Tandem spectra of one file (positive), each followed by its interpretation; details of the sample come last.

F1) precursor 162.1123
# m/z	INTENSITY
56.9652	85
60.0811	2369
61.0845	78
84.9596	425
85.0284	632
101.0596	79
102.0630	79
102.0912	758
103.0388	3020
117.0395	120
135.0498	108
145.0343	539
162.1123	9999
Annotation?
The ion is C7H16NO3+. (p = 1.00). Elutes at 0.3 min.
Peaks: 60.0811 = C3H10N+ | 85.0284 = C4H5O2+ (C3H11NO lost) | 102.0912 = C5H12NO+ (C2H4O2 lost) | 103.0388 = C4H7O3+ (C3H9N lost) | 162.1123 = C7H16NO3+ (precursor)

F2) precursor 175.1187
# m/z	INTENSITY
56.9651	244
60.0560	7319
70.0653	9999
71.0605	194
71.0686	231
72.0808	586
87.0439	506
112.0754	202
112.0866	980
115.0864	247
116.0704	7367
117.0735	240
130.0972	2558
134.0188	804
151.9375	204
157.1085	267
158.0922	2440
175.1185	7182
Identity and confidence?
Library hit: Arginine; C6H14N4O2; [M+H]+; N=C(N)NCCCC(N)C(=O)O. (Organic acids and derivatives / Carboxylic acids and derivatives). Elutes at 0.3 min.
Peaks: 70.0653 = C4H8N+ | 72.0808 = C4H10N+ | 112.0866 = C5H10N3+ (CH5NO2 lost) | 115.0864 = C5H11N2O+ (CH4N2O lost) | 116.0704 = C5H10NO2+ (CH5N3 lost) | 130.0972 = C5H12N3O+ (CH3NO lost) | 157.1085 = C6H13N4O+ (H2O lost) | 158.0922 = C6H12N3O2+ (NH3 lost) | 175.1185 = C6H15N4O2+ (precursor)

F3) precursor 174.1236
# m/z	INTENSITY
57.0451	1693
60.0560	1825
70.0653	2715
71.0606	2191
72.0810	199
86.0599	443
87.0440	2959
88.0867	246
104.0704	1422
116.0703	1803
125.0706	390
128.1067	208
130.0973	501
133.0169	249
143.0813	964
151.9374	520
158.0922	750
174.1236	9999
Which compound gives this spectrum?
Likely formula C7H15N3O2 ([M+H]+, ion C7H16N3O2+). Class: Carboxylic acids and derivatives. (p = 0.93). Elutes at 0.4 min.
Peaks: 57.0451 = C2H5N2+ | 70.0653 = C4H8N+ | 71.0606 = C3H7N2+ | 72.0810 = C4H10N+ | 86.0599 = C4H8NO+ (C3H8N2O lost) | 87.0440 = C4H7O2+ (C3H9N3 lost) | 88.0867 = C3H10N3+ (C4H6O2 lost) | 104.0704 = C4H10NO2+ (C3H6N2 lost) | 116.0703 = C5H10NO2+ (C2H6N2 lost) | 125.0706 = C6H9N2O+ (CH7NO lost) | 130.0973 = C5H12N3O+ (C2H4O lost) | 143.0813 = C6H11N2O2+ (CH5N lost) | 158.0922 = C6H12N3O2+ (CH4 lost) | 174.1236 = C7H16N3O2+ (precursor)
Possible structures for C7H15N3O2 [M+H]+ (probability): CN=C(NC)NCCCC(=O)O (in silico): 21% | other: 79%

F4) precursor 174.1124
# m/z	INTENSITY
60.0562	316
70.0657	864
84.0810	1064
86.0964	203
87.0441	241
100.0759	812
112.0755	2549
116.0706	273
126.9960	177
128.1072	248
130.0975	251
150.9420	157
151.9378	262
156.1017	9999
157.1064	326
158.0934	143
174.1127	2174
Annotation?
Likely formula C8H15NO3 ([M+H]+, ion C8H16NO3+). (p = 0.97). Elutes at 0.5 min.
Peaks: 70.0657 = C4H8N+ | 84.0810 = C5H10N+ (C3H6O3 lost) | 100.0759 = C5H10NO+ (C3H6O2 lost) | 112.0755 = C6H10NO+ (C2H6O2 lost) | 156.1017 = C8H14NO2+ (H2O lost) | 174.1127 = C8H16NO3+ (precursor)

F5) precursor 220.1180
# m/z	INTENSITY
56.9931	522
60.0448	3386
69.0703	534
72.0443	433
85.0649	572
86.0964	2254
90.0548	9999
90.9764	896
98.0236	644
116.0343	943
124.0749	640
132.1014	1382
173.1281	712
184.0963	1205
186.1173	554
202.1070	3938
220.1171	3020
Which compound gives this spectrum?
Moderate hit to pantothenic acid, CC(C)(CO)C(O)C(=O)NCCC(=O)O; C9H17NO5 as [M+H]+. The formula is firmer than the structure. Belongs to Organic oxygen compounds > Organooxygen compounds. Elutes at 0.5 min.
Peaks: 72.0443 = C3H6NO+ | 90.0548 = C3H8NO2+ | 98.0236 = C4H4NO2+ | 116.0343 = C4H6NO3+ | 124.0749 = C7H10NO+ (C2H8O4 lost) | 184.0963 = C9H14NO3+ (2 H2O lost) | 202.1070 = C9H16NO4+ (H2O lost) | 220.1171 = C9H18NO5+ (precursor)

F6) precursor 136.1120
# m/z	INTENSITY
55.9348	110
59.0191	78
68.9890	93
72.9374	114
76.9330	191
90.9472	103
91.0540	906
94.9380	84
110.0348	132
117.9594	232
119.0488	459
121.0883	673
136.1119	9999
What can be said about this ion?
The ion is C9H14N+. (p = 1.00). Elutes at 0.5 min.
Peaks: 91.0540 = C7H7+ (C2H7N lost) | 121.0883 = C8H11N+• | 136.1119 = C9H14N+ (precursor)

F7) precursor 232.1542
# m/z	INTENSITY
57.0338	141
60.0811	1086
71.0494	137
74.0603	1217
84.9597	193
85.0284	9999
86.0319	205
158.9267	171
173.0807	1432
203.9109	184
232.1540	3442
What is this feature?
Level 3: CAR 4:0 | C11H21NO4 | [M+H]+. Elutes at 0.6 min.
Peaks: 60.0811 = C3H10N+ | 74.0603 = C3H8NO+ | 85.0284 = C4H5O2+ | 173.0807 = C8H13O4+ (C3H9N lost) | 232.1540 = C11H22NO4+ (precursor)

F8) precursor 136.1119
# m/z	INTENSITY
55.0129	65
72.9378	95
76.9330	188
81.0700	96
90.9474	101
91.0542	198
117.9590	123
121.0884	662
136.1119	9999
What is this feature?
The ion is C9H14N+. (p = 1.00). Elutes at 1.1 min.
Peaks: 81.0700 = C6H9+ (C3H5N lost) | 91.0542 = C7H7+ (C2H7N lost) | 121.0884 = C8H11N+• | 136.1119 = C9H14N+ (precursor)

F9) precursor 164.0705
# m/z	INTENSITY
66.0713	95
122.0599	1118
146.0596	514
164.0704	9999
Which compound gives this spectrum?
Likely formula C9H9NO2 ([M+H]+, ion C9H10NO2+). (p = 0.90). Elutes at 1.2 min.
Peaks: 122.0599 = C7H8NO+ (C2H2O lost) | 146.0596 = C9H8NO+ (H2O lost) | 164.0704 = C9H10NO2+ (precursor)
Possible structures for C9H9NO2 [M+H]+ (probability): O=C1CCc2cccc(O)c2N1: 27% | O=C1CCc2cc(O)ccc2N1: 7% | 4a,6,7,8-tetrahydroquinoline-2,5-dione, O=C1C=CC2C(=O)CCCC2=N1: 7% | o-nitrosopropiophenone, CCC(=O)c1ccccc1N=O: 3% | other: 56%

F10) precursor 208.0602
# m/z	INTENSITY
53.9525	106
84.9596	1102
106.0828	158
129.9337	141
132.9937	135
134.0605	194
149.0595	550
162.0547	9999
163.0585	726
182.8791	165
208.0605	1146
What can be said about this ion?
Likely formula C10H9NO4 ([M+H]+, ion C10H10NO4+). (p = 0.92). Elutes at 1.5 min.
Peaks: 149.0595 = C9H9O2+ (CHNO2 lost) | 162.0547 = C9H8NO2+ (CH2O2 lost) | 208.0605 = C10H10NO4+ (precursor)

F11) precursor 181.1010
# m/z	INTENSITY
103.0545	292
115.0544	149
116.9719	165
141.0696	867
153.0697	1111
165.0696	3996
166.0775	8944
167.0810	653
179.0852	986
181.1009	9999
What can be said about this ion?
The ion is C14H13+. (p = 1.00). Elutes at 2.0 min.
Peaks: 141.0696 = C11H9+ (C3H4 lost) | 153.0697 = C12H9+ (C2H4 lost) | 165.0696 = C13H9+ (CH4 lost) | 166.0775 = C13H10+• | 181.1009 = C14H13+ (precursor)

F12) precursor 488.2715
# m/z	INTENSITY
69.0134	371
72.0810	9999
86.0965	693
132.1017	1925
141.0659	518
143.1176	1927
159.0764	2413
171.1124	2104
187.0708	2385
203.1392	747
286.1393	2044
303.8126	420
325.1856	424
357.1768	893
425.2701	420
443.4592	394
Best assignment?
Likely formula C21H37N5O8 ([M+H]+, ion C21H38N5O8+). Class: Carboxylic acids and derivatives. (p = 0.97). Elutes at 2.3 min.
Peaks: 72.0810 = C4H10N+ | 86.0965 = C5H12N+ | 132.1017 = C6H14NO2+ | 141.0659 = C6H9N2O2+ | 143.1176 = C7H15N2O+ | 159.0764 = C6H11N2O3+ | 171.1124 = C8H15N2O2+ | 187.0708 = C7H11N2O4+ | 203.1392 = C9H19N2O3+ | 286.1393 = C12H20N3O5+ | 357.1768 = C15H25N4O6+
Possible structures for C21H37N5O8 [M+H]+ (probability): CC(C)CC(NC(=O)C(C)NC(=O)C(CC(=O)O)NC(=O)C(C)NC(=O)C(N)C(C)C)C(=O)O (in silico): 10% | other: 90%

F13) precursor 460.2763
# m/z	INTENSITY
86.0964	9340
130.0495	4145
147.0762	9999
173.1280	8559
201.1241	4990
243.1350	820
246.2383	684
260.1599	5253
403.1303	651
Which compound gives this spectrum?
Likely formula C20H37N5O7 ([M+H]+, ion C20H38N5O7+). (p = 1.00). Elutes at 2.4 min.
Peaks: 86.0964 = C5H12N+ | 130.0495 = C5H8NO3+ | 147.0762 = C5H11N2O3+ | 173.1280 = C8H17N2O2+ | 260.1599 = C11H22N3O4+

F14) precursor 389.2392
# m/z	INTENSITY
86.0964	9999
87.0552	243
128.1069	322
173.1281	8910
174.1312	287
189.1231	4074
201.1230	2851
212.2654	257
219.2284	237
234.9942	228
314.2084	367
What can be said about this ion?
Likely formula C17H32N4O6 ([M+H]+, ion C17H33N4O6+). Class: Polypeptides. (p = 0.98). Elutes at 2.6 min.
Peaks: 86.0964 = C5H12N+ | 173.1281 = C8H17N2O2+ | 189.1231 = C8H17N2O3+ | 201.1230 = C9H17N2O3+
Possible structures for C17H32N4O6 [M+H]+ (probability): CC(C)CC(NC(=O)C(N)CO)C(=O)NC(CC(C)C)C(=O)NCC(=O)O (in silico): 12% | CCC(C)C(NC(=O)C(N)CO)C(=O)NC(CC(C)C)C(=O)NCC(=O)O (in silico): 3% | other: 85%

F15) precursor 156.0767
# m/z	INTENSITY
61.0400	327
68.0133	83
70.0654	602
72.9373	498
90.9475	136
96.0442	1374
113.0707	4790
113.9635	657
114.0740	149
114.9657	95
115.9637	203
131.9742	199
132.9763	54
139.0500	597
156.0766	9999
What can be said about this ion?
Likely formula C6H9N3O2 ([M+H]+, ion C6H10N3O2+). Class: Diazines. (p = 0.94). Elutes at 2.7 min.
Peaks: 70.0654 = C4H8N+ (C2H2N2O2 lost) | 96.0442 = C5H6NO+ (CH4N2O lost) | 113.0707 = C5H9N2O+ (HNCO lost) | 139.0500 = C6H7N2O2+ (NH3 lost) | 156.0766 = C6H10N3O2+ (precursor)
Possible structures for C6H9N3O2 [M+H]+ (probability): 6-amino-5-ethyl-1H-pyrimidine-2,4-dione, CCc1c(N)[nH]c(=O)[nH]c1=O: 30% | other: 70%

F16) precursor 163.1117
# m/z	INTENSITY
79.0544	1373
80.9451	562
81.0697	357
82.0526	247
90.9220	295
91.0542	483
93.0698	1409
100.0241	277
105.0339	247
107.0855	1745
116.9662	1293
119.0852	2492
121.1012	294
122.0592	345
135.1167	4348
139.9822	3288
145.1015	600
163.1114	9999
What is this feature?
The ion is C11H15O+. (p = 1.00). Elutes at 2.7 min.
Peaks: 79.0544 = C6H7+ (C5H8O lost) | 81.0697 = C6H9+ (C5H6O lost) | 91.0542 = C7H7+ (C4H8O lost) | 93.0698 = C7H9+ (C4H6O lost) | 105.0339 = C7H5O+ (C4H10 lost) | 107.0855 = C8H11+ (C3H4O lost) | 119.0852 = C9H11+ (C2H4O lost) | 121.1012 = C9H13+ (C2H2O lost) | 135.1167 = C10H15+ (CO lost) | 145.1015 = C11H13+ (H2O lost) | 163.1114 = C11H15O+ (precursor)

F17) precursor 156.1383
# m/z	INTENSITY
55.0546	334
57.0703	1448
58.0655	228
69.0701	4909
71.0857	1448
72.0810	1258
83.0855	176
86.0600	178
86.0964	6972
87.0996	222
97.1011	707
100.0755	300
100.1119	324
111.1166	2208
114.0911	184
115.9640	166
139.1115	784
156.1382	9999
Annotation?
The ion is C9H18NO+. (p = 1.00). Elutes at 2.7 min.
Peaks: 55.0546 = C4H7+ | 57.0703 = C4H9+ (C5H9NO lost) | 69.0701 = C5H9+ (C4H9NO lost) | 71.0857 = C5H11+ (C4H7NO lost) | 72.0810 = C4H10N+ (C5H8O lost) | 86.0964 = C5H12N+ (C4H6O lost) | 97.1011 = C7H13+ (C2H5NO lost) | 100.0755 = C5H10NO+ (C4H8 lost) | 100.1119 = C6H14N+ (C3H4O lost) | 111.1166 = C8H15+ (CH3NO lost) | 139.1115 = C9H15O+ (NH3 lost) | 156.1382 = C9H18NO+ (precursor)

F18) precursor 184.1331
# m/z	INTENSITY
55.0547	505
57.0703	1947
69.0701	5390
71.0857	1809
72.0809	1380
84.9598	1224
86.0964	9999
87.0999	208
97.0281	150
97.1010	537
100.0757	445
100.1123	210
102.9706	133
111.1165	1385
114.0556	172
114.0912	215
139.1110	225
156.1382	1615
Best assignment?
The ion is C10H18NO2+. (p = 0.99). Elutes at 2.7 min.
Peaks: 55.0547 = C4H7+ | 57.0703 = C4H9+ | 69.0701 = C5H9+ | 71.0857 = C5H11+ | 72.0809 = C4H10N+ | 86.0964 = C5H12N+ (C5H6O2 lost) | 97.1010 = C7H13+ (C3H5NO2 lost) | 100.0757 = C5H10NO+ (C5H8O lost) | 111.1165 = C8H15+ (C2H3NO2 lost) | 156.1382 = C9H18NO+ (CO lost)

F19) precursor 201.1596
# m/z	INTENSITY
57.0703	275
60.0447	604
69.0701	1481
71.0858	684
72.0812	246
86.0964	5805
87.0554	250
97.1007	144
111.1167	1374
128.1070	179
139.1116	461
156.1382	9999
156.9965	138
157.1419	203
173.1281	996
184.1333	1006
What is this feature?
The ion is C10H21N2O2+. (p = 0.98). Elutes at 2.7 min.
Peaks: 60.0447 = C2H6NO+ | 69.0701 = C5H9+ | 71.0858 = C5H11+ | 86.0964 = C5H12N+ | 111.1167 = C8H15+ (C2H6N2O2 lost) | 139.1116 = C9H15O+ (CH6N2O lost) | 156.1382 = C9H18NO+ (CH3NO lost) | 173.1281 = C8H17N2O2+ (C2H4 lost) | 184.1333 = C10H18NO2+ (NH3 lost)

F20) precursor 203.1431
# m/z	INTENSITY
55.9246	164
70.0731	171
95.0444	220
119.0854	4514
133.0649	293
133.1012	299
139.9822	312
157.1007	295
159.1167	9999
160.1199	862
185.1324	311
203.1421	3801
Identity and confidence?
The ion is C14H19O+. (p = 0.99). Elutes at 3.0 min.
Peaks: 119.0854 = C9H11+ (C5H8O lost) | 159.1167 = C12H15+ (C2H4O lost) | 203.1421 = C14H19O+ (precursor)

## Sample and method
Sample origin: Rattus
Instrument: Q Exactive
Preparation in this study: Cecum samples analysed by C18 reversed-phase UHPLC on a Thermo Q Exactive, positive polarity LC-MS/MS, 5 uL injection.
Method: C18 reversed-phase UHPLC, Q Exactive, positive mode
Material: cecum
Data set: SEED - Rat Cecum
Repository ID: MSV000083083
